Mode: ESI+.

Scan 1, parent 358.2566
strong (>30%): 81.0694 [C6H9+] 95.0850 [C7H11+] 109.1005 [C8H13+] 121.1003 [C9H13+] 123.1161 [C9H15+] 125.0954 [C8H13O+] 135.1160 [C10H15+] 144.0648 193.1213 [C12H17O2+] 245.2252 [C18H29+] 277.1784 [C17H25O3+] 291.1935 [C18H27O3+] 291.2301 309.2406
What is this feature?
Best ion formula, uncertain: C19H36NO5+. RT 612 s.

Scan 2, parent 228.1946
strong (>30%): 81.0694 [C6H9+] 83.0850 [C6H11+] 95.0850 [C7H11+] 97.1006 [C7H13+] 109.1006 [C8H13+] 175.1471 [C13H19+] 193.1576 [C13H21O+]
medium (5-30%): 55.0543 [C4H7+] 67.0540 [C5H7+] 69.0695 [C5H9+] 111.0798 [C7H11O+] 119.0849 [C9H11+] 133.1004 [C10H13+] 228.1950 [C13H26NO2+ (precursor)]
Annotation?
Composition C13H26NO2+; not identified further. Likely class: Fatty Acyls. RT 613 s.

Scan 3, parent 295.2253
strong (>30%): 57.0699 [C4H9+] 69.0696 [C5H9+] 81.0695 [C6H9+] 83.0850 [C6H11+] 93.0693 [C7H9+] 95.0850 [C7H11+] 107.0849 [C8H11+] 109.1006 [C8H13+] 121.1004 [C9H13+] 263.1989 [C17H27O2+] 277.2148 [C18H29O2+] 295.2251 [C18H31O3+ (precursor)]
medium (5-30%): 235.2044 [C16H27O+] 263.1623
Which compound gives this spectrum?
Composition C18H31O3+; not identified further. RT 613 s.

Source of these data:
Listed for the study as a whole: environmental samples, Synechococcus
Acquired on: Q Exactive Plus
Preparation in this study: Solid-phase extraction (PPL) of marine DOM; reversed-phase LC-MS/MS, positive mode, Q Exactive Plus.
Study design: Interlaboratory comparison of LC-MS analysis of marine dissolved organic matter and algal extracts. Samples include an algal extract (A), a marine sample (M), and mixtures of the algal extract spiked into M at different amounts, run in triplicate.
Method: positive mode MS2, Q Exactive Plus
Material: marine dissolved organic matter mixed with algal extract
Title: DOM Inter-Laboratory-LCMS-2021-Lab030
Tags: DOM, Interlab study
